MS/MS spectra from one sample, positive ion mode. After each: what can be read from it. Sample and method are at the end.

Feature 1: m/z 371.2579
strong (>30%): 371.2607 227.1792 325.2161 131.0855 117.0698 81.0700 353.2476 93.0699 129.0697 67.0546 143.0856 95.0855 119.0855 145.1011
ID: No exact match. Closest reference: FA 20:5;O ([M+H-H2O]+ 301.2162), shifted by +70.0419 (+C4H6O). That gives C24H35O3+. The scaffold is a hypothesis. RT 389 s.
Assigned peaks: 371.2607 C24H35O3+ (precursor); 353.2476 C24H33O2+ (H2O lost); 325.2161 C22H29O2+ (C2H6O lost); 145.1011 C11H13+; 143.0856 C11H11+; 131.0855 C10H11+; 129.0697 C10H9+; 119.0855 C9H11+; 117.0698 C9H9+; 95.0855 C7H11+; 93.0699 C7H9+; 81.0700 C6H9+; 67.0546 C5H7+

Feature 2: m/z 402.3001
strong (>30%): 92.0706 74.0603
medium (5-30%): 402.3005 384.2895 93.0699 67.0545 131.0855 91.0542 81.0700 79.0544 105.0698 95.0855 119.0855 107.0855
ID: The ion is C25H40NO3+. Confidence 1.00. RT 399 s.
Assigned peaks: 402.3005 C25H40NO3+ (precursor); 384.2895 C25H38NO2+ (H2O lost); 131.0855 C10H11+; 119.0855 C9H11+; 107.0855 C8H11+; 105.0698 C8H9+; 95.0855 C7H11+; 93.0699 C7H9+; 92.0706 C3H10NO2+; 91.0542 C7H7+; 81.0700 C6H9+; 79.0544 C6H7+; 74.0603 C3H8NO+; 67.0545 C5H7+

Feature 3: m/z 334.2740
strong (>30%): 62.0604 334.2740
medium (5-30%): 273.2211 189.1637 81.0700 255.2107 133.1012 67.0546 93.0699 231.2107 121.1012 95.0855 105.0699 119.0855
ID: Level 3: NAE 19:4 | C21H35NO2 | [M+H]+. RT 401 s.
Assigned peaks: 334.2740 C21H36NO2+ (precursor); 273.2211 C19H29O+ (C2H7NO lost); 255.2107 C19H27+ (C2H9NO2 lost); 231.2107 C17H27+; 189.1637 C14H21+; 133.1012 C10H13+; 121.1012 C9H13+; 119.0855 C9H11+; 105.0699 C8H9+; 95.0855 C7H11+; 93.0699 C7H9+; 81.0700 C6H9+; 67.0546 C5H7+; 62.0604 C2H8NO+

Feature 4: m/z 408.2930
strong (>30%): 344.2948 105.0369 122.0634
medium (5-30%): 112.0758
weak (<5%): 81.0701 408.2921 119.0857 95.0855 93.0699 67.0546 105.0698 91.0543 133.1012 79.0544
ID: Level 4: C24H41NO2S | [M+H]+. RT 410 s.
Assigned peaks: 408.2921 C24H42NO2S+ (precursor); 344.2948 C23H38NO+ (CH4OS lost); 122.0634 C4H12NOS+; 119.0857 C9H11+; 112.0758 C6H10NO+; 105.0369 C4H9OS+; 95.0855 C7H11+; 93.0699 C7H9+; 81.0701 C6H9+

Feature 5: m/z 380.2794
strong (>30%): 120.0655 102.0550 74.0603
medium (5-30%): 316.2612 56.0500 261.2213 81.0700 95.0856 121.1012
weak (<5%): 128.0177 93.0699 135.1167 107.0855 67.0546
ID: Ion C22H38NO4+, likely [M+H]+ of C22H37NO4; structure open. Class: Carboxylic acids and derivatives. Confidence 0.96. RT 393 s.
Assigned peaks: 261.2213 C18H29O+; 135.1167 C10H15+; 121.1012 C9H13+; 120.0655 C4H10NO3+; 102.0550 C4H8NO2+; 95.0856 C7H11+; 93.0699 C7H9+; 81.0700 C6H9+; 74.0603 C3H8NO+; 56.0500 C3H6N+

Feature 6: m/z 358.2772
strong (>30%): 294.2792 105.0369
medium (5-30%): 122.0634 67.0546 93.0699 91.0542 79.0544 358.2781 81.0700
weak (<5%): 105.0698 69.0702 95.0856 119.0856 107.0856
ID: Tentative composition C20H40NO2S+. Confidence 0.64. RT 393 s.
Assigned peaks: 358.2781 C20H40NO2S+ (precursor); 294.2792 C19H36NO+ (CH4OS lost); 122.0634 C4H12NOS+; 105.0698 C8H9+; 105.0369 C4H9OS+; 93.0699 C7H9+; 91.0542 C7H7+; 81.0700 C6H9+; 79.0544 C6H7+; 69.0702 C5H9+; 67.0546 C5H7+
Candidates for C20H39NO2S [M+H]+, with the chance of each: 0.12 CCCCCCC=CCCCCCCCC(=O)NCCCS(C)=O (in silico); 0.88 other

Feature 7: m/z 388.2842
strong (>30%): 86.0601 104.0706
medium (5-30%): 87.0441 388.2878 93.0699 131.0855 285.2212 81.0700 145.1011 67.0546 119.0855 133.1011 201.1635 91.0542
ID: Ion C24H38NO3+, likely [M+H]+ of C24H37NO3; structure open. Class: Carboxylic acids and derivatives. Confidence 0.91. RT 405 s.
Assigned peaks: 388.2878 C24H38NO3+ (precursor); 285.2212 C20H29O+; 201.1635 C15H21+; 145.1011 C11H13+; 133.1011 C10H13+; 131.0855 C10H11+; 119.0855 C9H11+; 104.0706 C4H10NO2+; 93.0699 C7H9+; 91.0542 C7H7+; 87.0441 C4H7O2+; 86.0601 C4H8NO+; 81.0700 C6H9+; 67.0546 C5H7+

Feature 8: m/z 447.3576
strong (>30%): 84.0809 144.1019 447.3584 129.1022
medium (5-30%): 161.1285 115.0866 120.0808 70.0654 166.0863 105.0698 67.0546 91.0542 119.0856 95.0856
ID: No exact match. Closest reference: FA 20:4 amide of lysine ([M+H]+ 433.3425), shifted by +14.0157 (+CH2). That gives C27H46N2O3 ([M+H]+). Suggests one more CH2 (methylated form or homolog). The link is tentative. RT 382 s.
Assigned peaks: 447.3584 C27H47N2O3+ (precursor); 161.1285 C7H17N2O2+; 144.1019 C7H14NO2+; 129.1022 C6H13N2O+; 119.0856 C9H11+; 105.0698 C8H9+; 95.0856 C7H11+; 91.0542 C7H7+; 84.0809 C5H10N+; 70.0654 C4H8N+; 67.0546 C5H7+

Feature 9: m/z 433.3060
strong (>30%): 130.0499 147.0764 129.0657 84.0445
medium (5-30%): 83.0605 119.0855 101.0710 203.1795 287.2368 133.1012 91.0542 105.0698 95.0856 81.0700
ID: Ion C25H41N2O4+, likely [M+H]+ of C25H40N2O4; structure open. Class: Carboxylic acids and derivatives. Confidence 0.93. RT 392 s.
Assigned peaks: 287.2368 C20H31O+; 203.1795 C15H23+; 147.0764 C5H11N2O3+; 133.1012 C10H13+; 130.0499 C5H8NO3+; 129.0657 C5H9N2O2+; 119.0855 C9H11+; 105.0698 C8H9+; 101.0710 C4H9N2O+; 95.0856 C7H11+; 91.0542 C7H7+; 84.0445 C4H6NO+; 83.0605 C4H7N2+; 81.0700 C6H9+

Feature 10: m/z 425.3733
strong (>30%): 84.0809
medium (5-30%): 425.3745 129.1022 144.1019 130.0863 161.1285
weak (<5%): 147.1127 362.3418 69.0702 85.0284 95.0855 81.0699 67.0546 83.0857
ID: Ion C25H49N2O3+, likely [M+H]+ of C25H48N2O3; structure open. Class: Carboxylic acids and derivatives. Confidence 0.95. RT 400 s.
Assigned peaks: 425.3745 C25H49N2O3+ (precursor); 161.1285 C7H17N2O2+; 144.1019 C7H14NO2+; 130.0863 C6H12NO2+; 129.1022 C6H13N2O+; 84.0809 C5H10N+

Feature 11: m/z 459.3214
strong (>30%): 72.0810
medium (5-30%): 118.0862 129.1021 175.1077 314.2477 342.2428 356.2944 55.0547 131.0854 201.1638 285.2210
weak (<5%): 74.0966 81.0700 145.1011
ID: Ion C27H43N2O4+, likely [M+H]+ of C27H42N2O4; structure open. Confidence 0.86. RT 411 s.
Assigned peaks: 356.2944 C24H38NO+; 342.2428 C22H32NO2+; 314.2477 C21H32NO+; 285.2210 C20H29O+; 201.1638 C15H21+; 175.1077 C7H15N2O3+; 145.1011 C11H13+; 131.0854 C10H11+; 129.1021 C6H13N2O+; 118.0862 C5H12NO2+; 81.0700 C6H9+; 74.0966 C4H12N+; 72.0810 C4H10N+; 55.0547 C4H7+

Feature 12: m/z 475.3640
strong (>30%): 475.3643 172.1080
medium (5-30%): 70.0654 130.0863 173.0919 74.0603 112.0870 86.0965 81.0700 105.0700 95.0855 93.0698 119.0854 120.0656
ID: Ion C27H47N4O3+, likely [M+H]+ of C27H46N4O3; structure open. Confidence 0.84. RT 387 s.
Assigned peaks: 475.3643 C27H47N4O3+ (precursor); 173.0919 C7H13N2O3+; 172.1080 C7H14N3O2+; 130.0863 C6H12NO2+; 120.0656 C4H10NO3+; 119.0854 C9H11+; 112.0870 C5H10N3+; 105.0700 C8H9+; 95.0855 C7H11+; 93.0698 C7H9+; 86.0965 C5H12N+; 81.0700 C6H9+; 74.0603 C3H8NO+; 70.0654 C4H8N+

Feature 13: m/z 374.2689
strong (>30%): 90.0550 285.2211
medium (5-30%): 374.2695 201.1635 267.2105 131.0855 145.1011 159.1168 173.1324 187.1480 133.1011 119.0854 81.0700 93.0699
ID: Level 3: C23H35NO3 | [M+H]+ | FA 20:5 amide of alanine or isomer. The chain is known only by its carbons and double bonds. Belongs to N-acyl amide. RT 412 s.
Assigned peaks: 374.2695 C23H36NO3+ (precursor); 285.2211 C20H29O+ (C3H7NO2 lost); 267.2105 C20H27+; 201.1635 C15H21+; 187.1480 C14H19+; 173.1324 C13H17+; 159.1168 C12H15+; 145.1011 C11H13+; 133.1011 C10H13+; 131.0855 C10H11+; 119.0854 C9H11+; 93.0699 C7H9+; 90.0550 C3H8NO2+; 81.0700 C6H9+

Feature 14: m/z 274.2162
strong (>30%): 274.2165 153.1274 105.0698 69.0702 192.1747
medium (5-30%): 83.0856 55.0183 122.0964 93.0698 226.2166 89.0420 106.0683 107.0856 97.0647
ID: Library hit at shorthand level: FA 10:1 amide of phenethylamine | C18H27NO | [M+H]+. The chain is known only by its carbons and double bonds. (N-acyl amide). RT 399 s.
Assigned peaks: 274.2165 C18H28NO+ (precursor); 192.1747 C13H22N+ (C5H6O lost); 153.1274 C10H17O+; 122.0964 C8H12N+; 107.0856 C8H11+; 105.0698 C8H9+; 97.0647 C6H9O+; 93.0698 C7H9+; 83.0856 C6H11+; 69.0702 C5H9+; 55.0183 C3H3O+

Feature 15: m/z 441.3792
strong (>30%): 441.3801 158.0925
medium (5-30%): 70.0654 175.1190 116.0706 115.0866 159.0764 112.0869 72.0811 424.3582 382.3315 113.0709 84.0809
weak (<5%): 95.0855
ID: Level 3: C24H48N4O3 | [M+H]+ | CCCCCCCCCCCCCCCCCC(=O)NC(CCCN=C(N)N)C(=O)O or isomer Chain, branch and double-bond positions are not determined. RT 410 s.
Assigned peaks: 441.3801 C24H49N4O3+ (precursor); 382.3315 C23H44NO3+ (CH5N3 lost); 175.1190 C6H15N4O2+; 159.0764 C6H11N2O3+; 158.0925 C6H12N3O2+; 116.0706 C5H10NO2+; 115.0866 C5H11N2O+; 113.0709 C5H9N2O+; 112.0869 C5H10N3+; 95.0855 C7H11+; 72.0811 C4H10N+; 70.0654 C4H8N+

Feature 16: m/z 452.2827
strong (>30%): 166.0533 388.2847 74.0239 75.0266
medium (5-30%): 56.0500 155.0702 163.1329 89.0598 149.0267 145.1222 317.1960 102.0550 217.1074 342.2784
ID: Ion C25H42NO4S+, likely [M+H]+ of C25H41NO4S; structure open. Class: Carboxylic acids and derivatives. Confidence 0.94. RT 386 s.
Assigned peaks: 388.2847 C24H38NO3+ (CH4OS lost); 342.2784 C23H36NO+; 166.0533 C5H12NO3S+; 163.1329 C8H19O3+; 155.0702 C8H11O3+; 149.0267 C5H9O3S+; 145.1222 C8H17O2+; 102.0550 C4H8NO2+; 75.0266 C3H7S+; 74.0239 C2H4NO2+; 56.0500 C3H6N+

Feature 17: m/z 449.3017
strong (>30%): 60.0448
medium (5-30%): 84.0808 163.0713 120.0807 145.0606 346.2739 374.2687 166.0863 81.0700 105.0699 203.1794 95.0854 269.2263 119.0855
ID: Tentative composition C25H41N2O5+. Confidence 0.84. RT 392 s.
Assigned peaks: 374.2687 C23H36NO3+ (C2H5NO2 lost); 346.2739 C22H36NO2+; 269.2263 C20H29+; 203.1794 C15H23+; 166.0863 C9H12NO2+; 163.0713 C5H11N2O4+; 145.0606 C5H9N2O3+; 120.0807 C8H10N+; 119.0855 C9H11+; 105.0699 C8H9+; 95.0854 C7H11+; 84.0808 C5H10N+; 81.0700 C6H9+; 60.0448 C2H6NO+

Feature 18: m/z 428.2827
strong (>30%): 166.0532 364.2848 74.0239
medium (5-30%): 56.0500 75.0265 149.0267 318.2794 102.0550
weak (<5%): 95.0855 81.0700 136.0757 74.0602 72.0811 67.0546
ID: Ion C23H42NO4S+, likely [M+H]+ of C23H41NO4S; structure open. Class: Carboxylic acids and derivatives. Confidence 0.97. RT 392 s.
Assigned peaks: 364.2848 C22H38NO3+ (CH4OS lost); 318.2794 C21H36NO+; 166.0532 C5H12NO3S+; 149.0267 C5H9O3S+; 102.0550 C4H8NO2+; 95.0855 C7H11+; 81.0700 C6H9+; 75.0265 C3H7S+; 74.0239 C2H4NO2+; 56.0500 C3H6N+

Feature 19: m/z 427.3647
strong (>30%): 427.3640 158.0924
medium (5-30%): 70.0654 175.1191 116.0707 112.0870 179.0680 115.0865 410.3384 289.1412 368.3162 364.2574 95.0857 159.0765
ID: Level 3: C23H46N4O3 | [M+H]+ | CCCCCCCCCCCCCCCCC(=O)NC(CCCN=C(N)N)C(=O)O or isomer Branching and double-bond position are not determined by this spectrum. RT 388 s.
Assigned peaks: 427.3640 C23H47N4O3+ (precursor); 410.3384 C23H44N3O3+ (NH3 lost); 368.3162 C22H42NO3+ (CH5N3 lost); 175.1191 C6H15N4O2+; 158.0924 C6H12N3O2+; 116.0707 C5H10NO2+; 115.0865 C5H11N2O+; 112.0870 C5H10N3+; 95.0857 C7H11+; 70.0654 C4H8N+

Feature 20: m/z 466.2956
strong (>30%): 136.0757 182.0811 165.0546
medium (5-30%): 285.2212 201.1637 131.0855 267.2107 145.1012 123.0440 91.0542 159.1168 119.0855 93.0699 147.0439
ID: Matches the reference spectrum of FA 20:5 amide of tyrosine: C29H39NO4, ion [M+H]+. Belongs to N-acyl amide. RT 407 s.
Assigned peaks: 285.2212 C20H29O+; 267.2107 C20H27+; 201.1637 C15H21+; 182.0811 C9H12NO3+; 165.0546 C9H9O3+; 159.1168 C12H15+; 147.0439 C9H7O2+; 145.1012 C11H13+; 136.0757 C8H10NO+; 131.0855 C10H11+; 123.0440 C7H7O2+; 119.0855 C9H11+; 93.0699 C7H9+; 91.0542 C7H7+

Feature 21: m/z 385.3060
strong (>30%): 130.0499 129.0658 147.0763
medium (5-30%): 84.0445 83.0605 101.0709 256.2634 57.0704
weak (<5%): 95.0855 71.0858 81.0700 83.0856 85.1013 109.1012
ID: C21H40N2O4, seen as [M+H]+. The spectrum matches Gln-C16:0, C(CC)CCCCCCCCCCCCC(=O)NC(CCC(N)=O)C(=O)O (MSI level 2). Chain isomers are possible. RT 403 s.
Assigned peaks: 256.2634 C16H34NO+; 147.0763 C5H11N2O3+; 130.0499 C5H8NO3+; 129.0658 C5H9N2O2+; 109.1012 C8H13+; 101.0709 C4H9N2O+; 95.0855 C7H11+; 85.1013 C6H13+; 84.0445 C4H6NO+; 83.0856 C6H11+; 83.0605 C4H7N2+; 81.0700 C6H9+

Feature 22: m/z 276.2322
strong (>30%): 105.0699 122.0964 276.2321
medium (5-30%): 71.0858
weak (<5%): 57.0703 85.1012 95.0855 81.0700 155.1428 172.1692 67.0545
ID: phenylethylamide 275, C18H29NO, [M+H]+, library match (level 2). SMILES CCCCCCCCCC(=O)NCCc1ccccc1. Compound class: Lipids and lipid-like molecules / Fatty Acyls. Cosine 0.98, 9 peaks. RT 404 s.
Assigned peaks: 276.2321 C18H30NO+ (precursor); 172.1692 C10H22NO+; 155.1428 C10H19O+ from *C(=O)CCCCCCCCC; 122.0964 C8H12N+ from *NCCc1ccccc1; 105.0699 C8H9+; 95.0855 C7H11+; 85.1012 C6H13+; 81.0700 C6H9+; 71.0858 C5H11+ from *CCCCC; 67.0545 C5H7+; 57.0703 C4H9+ from *CCCC

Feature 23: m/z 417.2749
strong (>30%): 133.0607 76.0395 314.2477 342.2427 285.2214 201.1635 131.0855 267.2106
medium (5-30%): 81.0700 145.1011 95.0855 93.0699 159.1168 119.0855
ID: Ion C24H37N2O4+, likely [M+H]+ of C24H36N2O4; structure open. Class: Carboxylic acids and derivatives. Confidence 0.91. RT 381 s.
Assigned peaks: 342.2427 C22H32NO2+ (C2H5NO2 lost); 314.2477 C21H32NO+; 285.2214 C20H29O+; 267.2106 C20H27+; 201.1635 C15H21+; 159.1168 C12H15+; 145.1011 C11H13+; 133.0607 C4H9N2O3+; 131.0855 C10H11+; 119.0855 C9H11+; 95.0855 C7H11+; 93.0699 C7H9+; 81.0700 C6H9+; 76.0395 C2H6NO2+

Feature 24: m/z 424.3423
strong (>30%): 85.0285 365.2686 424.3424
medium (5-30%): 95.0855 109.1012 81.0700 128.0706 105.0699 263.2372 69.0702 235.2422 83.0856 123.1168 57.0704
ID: [M+H]+ of CAR 18:2, C25H45NO4 (rule-based lipid annotation). The chain is known only by its carbons and double bonds. RT 403 s.
Assigned peaks: 424.3424 C25H46NO4+ (precursor); 365.2686 C22H37O4+ (C3H9N lost); 263.2372 C18H31O+; 235.2422 C17H31+; 128.0706 C6H10NO2+; 123.1168 C9H15+; 109.1012 C8H13+; 105.0699 C8H9+; 95.0855 C7H11+; 85.0285 C4H5O2+; 83.0856 C6H11+; 81.0700 C6H9+; 69.0702 C5H9+; 57.0704 C4H9+

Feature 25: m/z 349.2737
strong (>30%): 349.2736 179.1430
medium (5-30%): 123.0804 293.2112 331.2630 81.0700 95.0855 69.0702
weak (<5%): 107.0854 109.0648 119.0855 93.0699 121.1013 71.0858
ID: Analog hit: FA 18:3;O | [M+H]+ | delta +54.0470 | +C4H6. That gives C22H36O3 ([M+H]+). The link is tentative. RT 383 s.
Assigned peaks: 349.2736 C22H37O3+ (precursor); 331.2630 C22H35O2+ (H2O lost); 179.1430 C12H19O+; 121.1013 C9H13+; 119.0855 C9H11+; 109.0648 C7H9O+; 107.0854 C8H11+; 95.0855 C7H11+; 93.0699 C7H9+; 81.0700 C6H9+; 71.0858 C5H11+; 69.0702 C5H9+

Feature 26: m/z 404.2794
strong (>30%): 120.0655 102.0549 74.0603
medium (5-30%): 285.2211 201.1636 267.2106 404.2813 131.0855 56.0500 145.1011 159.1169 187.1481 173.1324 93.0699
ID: C24H37NO4, [M+H]+: FA 20:5 amide of threonine or an isomer (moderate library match). The chain is known only by its carbons and double bonds. Compound class: N-acyl amide. RT 396 s.
Assigned peaks: 404.2813 C24H38NO4+ (precursor); 285.2211 C20H29O+; 267.2106 C20H27+; 201.1636 C15H21+; 187.1481 C14H19+; 173.1324 C13H17+; 159.1169 C12H15+; 145.1011 C11H13+; 131.0855 C10H11+; 120.0655 C4H10NO3+; 102.0549 C4H8NO2+; 93.0699 C7H9+

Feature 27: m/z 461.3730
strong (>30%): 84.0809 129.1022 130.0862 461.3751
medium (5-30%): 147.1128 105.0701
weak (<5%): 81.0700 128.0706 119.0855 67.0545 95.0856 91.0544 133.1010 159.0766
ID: Tentative: FA 22:4 amide of lysine (C28H48N2O3, [M+H]+). The chain is known only by its carbons and double bonds. RT 386 s.
Assigned peaks: 461.3751 C28H49N2O3+ (precursor); 147.1128 C6H15N2O2+; 133.1010 C10H13+; 130.0862 C6H12NO2+; 129.1022 C6H13N2O+; 128.0706 C6H10NO2+; 119.0855 C9H11+; 105.0701 C8H9+; 95.0856 C7H11+; 91.0544 C7H7+; 84.0809 C5H10N+; 81.0700 C6H9+

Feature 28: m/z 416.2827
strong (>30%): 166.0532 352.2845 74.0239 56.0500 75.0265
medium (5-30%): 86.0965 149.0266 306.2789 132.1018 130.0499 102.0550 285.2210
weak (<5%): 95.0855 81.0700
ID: Ion C22H42NO4S+, likely [M+H]+ of C22H41NO4S; structure open. Class: Carboxylic acids and derivatives. Confidence 0.93. RT 396 s.
Assigned peaks: 352.2845 C21H38NO3+ (CH4OS lost); 306.2789 C20H36NO+; 285.2210 C20H29O+; 166.0532 C5H12NO3S+; 149.0266 C5H9O3S+; 132.1018 C6H14NO2+; 130.0499 C5H8NO3+; 102.0550 C4H8NO2+; 95.0855 C7H11+; 86.0965 C5H12N+; 75.0265 C3H7S+; 74.0239 C2H4NO2+; 56.0500 C3H6N+

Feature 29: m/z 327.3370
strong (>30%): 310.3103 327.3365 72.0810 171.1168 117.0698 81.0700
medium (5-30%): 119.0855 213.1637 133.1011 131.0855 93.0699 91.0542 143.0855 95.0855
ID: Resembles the [M+H]+ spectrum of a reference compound (CCCCCCCCCCCCCC(=O)NCCCCN, m/z 299.3057); the precursor differs by +C2H4. Likely C20H42N2O, observed as [M+H]+. Reads as C2H4 more (chain two carbons longer, or two methyls). The scaffold is a hypothesis. RT 382 s.
Assigned peaks: 327.3365 C20H43N2O+ (precursor); 310.3103 C20H40NO+ (NH3 lost); 133.1011 C10H13+; 119.0855 C9H11+; 95.0855 C7H11+; 93.0699 C7H9+; 91.0542 C7H7+; 81.0700 C6H9+; 72.0810 C4H10N+

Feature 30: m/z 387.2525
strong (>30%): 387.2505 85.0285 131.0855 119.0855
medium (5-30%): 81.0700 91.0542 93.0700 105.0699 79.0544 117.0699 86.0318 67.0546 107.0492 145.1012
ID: Unknown. RT 383 s.

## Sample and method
Source given for the study: environmental samples
MS platform: Q Exactive
Method: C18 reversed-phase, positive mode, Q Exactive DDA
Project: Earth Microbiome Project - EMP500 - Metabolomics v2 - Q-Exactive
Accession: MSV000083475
